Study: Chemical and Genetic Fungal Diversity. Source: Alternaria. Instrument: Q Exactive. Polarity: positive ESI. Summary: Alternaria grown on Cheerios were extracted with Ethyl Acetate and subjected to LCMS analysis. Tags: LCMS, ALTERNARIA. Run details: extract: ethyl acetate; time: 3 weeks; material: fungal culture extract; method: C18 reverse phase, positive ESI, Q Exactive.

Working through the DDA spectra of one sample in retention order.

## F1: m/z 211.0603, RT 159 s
55.018 | 1; 57.070 | 3; 70.065 | 5; 79.054 | 2; 83.013 | 1; 86.096 | 1; 91.054 | 2; 95.049 | 2; 107.049 | 2; 109.065 | 2; 110.060 | 1; 111.044 | 3; 121.065 | 11 C8H9O+ (C2H2O4 lost); 123.044 | 3; 125.060 | 2; 129.055 | 1; 133.029 | 4 C8H5O2+ (C2H6O3 lost); 135.044 | 1; 137.061 | 4; 140.034 | 4; 147.044 | 1; 149.060 | 3; 151.039 | 6 C8H7O3+ (C2H4O2 lost); 151.087 | 1; 152.047 | 3; 153.055 | 1; 165.055 | 100 C9H9O3+ (CH2O2 lost); 166.058 | 5; 167.070 | 3; 169.050 | 1; 170.081 | 8; 179.034 | 1; 183.065 | 2; 183.149 | 1; 193.050 | 11 C10H9O4+ (H2O lost); 211.060 | 25 C10H11O5+ (precursor)
Composition C10H11O5+; not identified further.

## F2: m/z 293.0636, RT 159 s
81.070 | 3; 102.091 | 4; 111.044 | 3; 121.065 | 5 C8H9O+; 123.117 | 3; 129.055 | 5 C6H9O3+; 130.065 | 7; 131.069 | 8; 137.060 | 2; 151.039 | 2; 163.112 | 4; 165.055 | 73 C9H9O3+; 166.058 | 5; 167.070 | 3; 183.065 | 3; 189.052 | 85 C9H10NaO3+; 190.056 | 5; 193.050 | 3; 193.139 | 9; 197.044 | 2; 201.091 | 3; 202.108 | 5; 211.060 | 89 C10H11O5+ (C2H3NaO2 lost); 212.064 | 7; 213.091 | 2; 219.066 | 2; 229.086 | 11; 233.042 | 100 C10H10NaO5+ (C2H4O2 lost); 234.045 | 7; 239.070 | 2; 257.081 | 47; 258.084 | 4; 275.092 | 17; 275.129 | 3; 275.165 | 2; 293.064 | 35 C12H14NaO7+ (precursor)
C12H14NaO7+; most likely C12H14O7 as [M+Na]+. No structure assigned.

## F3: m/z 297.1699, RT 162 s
55.018 | 4 C3H3O+; 67.054 | 5 C5H7+; 71.086 | 6 C5H11+; 73.029 | 45 C3H5O2+; 81.070 | 8 C6H9+; 84.081 | 4; 93.070 | 4 C7H9+; 95.086 | 7 C7H11+; 97.028 | 12 C5H5O2+; 99.044 | 6 C5H7O2+; 99.081 | 7 C6H11O+; 105.070 | 14 C8H9+; 107.086 | 5 C8H11+; 109.101 | 4 C8H13+; 115.039 | 100 C5H7O3+; 121.101 | 5 C9H13+; 131.086 | 4; 135.117 | 19 C10H15+; 145.101 | 39 C11H13+; 147.117 | 16 C11H15+; 159.066 | 7 C7H11O4+; 162.091 | 4; 163.112 | 33 C11H15O+; 165.128 | 4 C11H17O+; 173.096 | 6; 181.122 | 3; 191.107 | 14 C12H15O2+; 209.117 | 8 C12H17O3+ (C4H8O2 lost); 216.123 | 48; 243.138 | 7 C16H19O2+ (3 H2O lost); 253.071 | 10; 256.264 | 9; 261.149 | 12 C16H21O3+ (2 H2O lost); 279.159 | 11 C16H23O4+ (H2O lost); 279.232 | 9; 297.170 | 42 C16H25O5+ (precursor)
Composition C16H25O5+; not identified further.

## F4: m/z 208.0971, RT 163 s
55.055 | 29 C4H7+; 59.049 | 5 C3H7O+; 71.049 | 2; 80.050 | 19 C5H6N+; 81.034 | 2; 82.065 | 2; 83.049 | 17 C5H7O+; 84.960 | 4; 94.065 | 5 C6H8N+; 101.060 | 67 C5H9O2+; 102.063 | 2; 107.086 | 2; 108.044 | 100 C6H6NO+; 109.048 | 4; 120.081 | 35 C8H10N+ (C3H4O3 lost); 121.065 | 2; 122.060 | 33 C7H8NO+ (C4H6O2 lost); 131.086 | 5 C10H11+ (CH3NO3 lost); 133.065 | 2; 134.096 | 6 C9H12N+ (C2H2O3 lost); 135.044 | 7 C8H7O2+ (C3H7NO lost); 144.081 | 2; 145.101 | 2; 148.076 | 18 C9H10NO+ (C2H4O2 lost); 149.096 | 4 C10H13O+ (CHNO2 lost); 150.091 | 22 C9H12NO+ (C2H2O2 lost); 161.096 | 3; 162.091 | 22 C10H12NO+ (CH2O2 lost); 163.095 | 2; 163.112 | 2; 178.086 | 3; 180.102 | 68 C10H14NO2+ (CO lost); 181.106 | 4; 190.086 | 3; 191.107 | 3; 208.097 | 44 C11H14NO3+ (precursor)
Composition C11H14NO3+; not identified further.

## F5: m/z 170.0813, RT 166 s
69.070 | 2; 72.044 | 2; 79.054 | 1; 81.070 | 2; 83.049 | 4 C5H7O+ (C3H5NO2 lost); 83.086 | 1; 85.028 | 1; 86.096 | 1; 89.071 | 3; 95.086 | 1; 97.065 | 3 C6H9O+ (C2H3NO2 lost); 100.076 | 3 C5H10NO+ (C3H2O2 lost); 102.055 | 1; 107.049 | 5 C7H7O+ (CH5NO2 lost); 107.086 | 2; 109.065 | 1; 109.101 | 1; 110.060 | 1; 111.044 | 12 C6H7O2+ (C2H5NO lost); 123.081 | 1; 124.076 | 3 C7H10NO+ (CH2O2 lost); 125.060 | 37 C7H9O2+ (CH3NO lost); 125.096 | 2; 126.063 | 2; 128.071 | 7 C6H10NO2+ (C2H2O lost); 135.044 | 1; 142.086 | 1; 143.070 | 26 C7H11O3+ (HCN lost); 144.074 | 1; 146.962 | 1; 148.019 | 1; 152.071 | 15 C8H10NO2+ (H2O lost); 153.055 | 55 C8H9O3+ (NH3 lost); 153.091 | 1; 154.058 | 3; 170.082 | 100 C8H12NO3+ (precursor)
Composition C8H12NO3+; not identified further.

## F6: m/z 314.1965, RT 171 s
57.070 | 4 C4H9+; 71.049 | 6 C4H7O+; 73.029 | 20 C3H5O2+; 81.070 | 7 C6H9+; 88.039 | 7; 91.054 | 4 C7H7+; 93.070 | 4 C7H9+; 97.028 | 10 C5H5O2+; 102.092 | 7; 105.034 | 6 C7H5O+; 105.070 | 27 C8H9+; 107.086 | 5 C8H11+; 115.039 | 69 C5H7O3+; 123.117 | 6 C9H15+; 129.055 | 6 C6H9O3+; 133.101 | 6 C10H13+; 135.117 | 36 C10H15+; 145.101 | 74 C11H13+; 146.105 | 6; 147.117 | 24 C11H15+; 149.060 | 42 C9H9O2+; 163.112 | 100 C11H15O+; 164.116 | 8; 165.128 | 16 C11H17O+; 173.096 | 12; 181.122 | 10 C11H17O2+; 191.107 | 27; 209.117 | 22 C12H17O3+; 223.077 | 5; 243.138 | 9 C16H19O2+ (H9NO3 lost); 261.149 | 34 C16H21O3+ (2 H2O + NH3 lost); 273.036 | 5; 274.105 | 6; 279.159 | 28 C16H23O4+ (H2O + NH3 lost); 283.108 | 26; 297.170 | 32 C16H25O5+ (NH3 lost)
Composition C16H28NO5+; not identified further.

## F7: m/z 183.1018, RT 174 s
55.018 | 1 C3H3O+; 55.055 | 3 C4H7+; 67.054 | 3 C5H7+; 71.049 | 1 C4H7O+; 73.065 | 1 C4H9O+; 79.054 | 1 C6H7+; 81.034 | 1 C5H5O+; 81.070 | 1 C6H9+; 83.049 | 2 C5H7O+; 91.054 | 1 C7H7+ (C3H8O3 lost); 93.033 | 1 C6H5O+ (C4H10O2 lost); 93.070 | 3 C7H9+ (C3H6O3 lost); 95.049 | 3 C6H7O+ (C4H8O2 lost); 95.086 | 3 C7H11+ (C3H4O3 lost); 97.065 | 2 C6H9O+ (C4H6O2 lost); 105.070 | 1 C8H9+ (C2H6O3 lost); 109.065 | 1 C7H9O+ (C3H6O2 lost); 109.101 | 2 C8H13+ (C2H2O3 lost); 111.044 | 9 C6H7O2+ (C4H8O lost); 113.964 | 3; 119.086 | 3 C9H11+ (CH2O2 + H2O lost); 121.065 | 1 C8H9O+ (C2H6O2 lost); 123.044 | 11 C7H7O2+ (C3H8O lost); 123.080 | 4 C8H11O+ (C2H4O2 lost); 125.060 | 4 C7H9O2+ (C3H6O lost); 131.974 | 1; 137.096 | 3 C9H13O+ (CH2O2 lost); 139.075 | 3 C8H11O2+ (C2H4O lost); 141.055 | 2 C7H9O3+ (C3H6 lost); 141.959 | 1; 147.080 | 2 C10H11O+ (2 H2O lost); 151.073 | 1; 159.969 | 1; 165.091 | 10 C10H13O2+ (H2O lost); 167.070 | 1 C9H11O3+ (CH4 lost); 183.102 | 100 C10H15O3+ (precursor)
Composition C10H15O3+; not identified further.

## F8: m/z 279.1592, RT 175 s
55.018 | 3; 67.054 | 3; 68.997 | 2; 73.028 | 33 C3H5O2+; 81.070 | 6 C6H9+; 86.096 | 2; 93.070 | 1; 95.086 | 4; 97.028 | 9 C5H5O2+; 99.044 | 2; 105.070 | 6 C8H9+; 109.101 | 2; 115.039 | 100 C5H7O3+; 116.042 | 3; 120.081 | 15; 123.117 | 2; 131.086 | 2; 135.117 | 3; 145.101 | 16 C11H13+; 147.117 | 14 C11H15+; 149.023 | 3; 151.075 | 2; 163.112 | 6 C11H15O+; 171.126 | 2; 173.096 | 5 C12H13O+; 189.054 | 2; 191.070 | 6 C11H11O3+ (C5H12O lost); 191.107 | 6 C12H15O2+ (C4H8O2 lost); 217.050 | 1; 219.065 | 3; 243.065 | 2; 243.138 | 5 C16H19O2+ (2 H2O lost); 261.076 | 10; 261.149 | 16 C16H21O3+ (H2O lost); 262.151 | 2; 279.160 | 12 C16H23O4+ (precursor)
Level 4: C16H23O4+. Possibly an in-source product of F6.
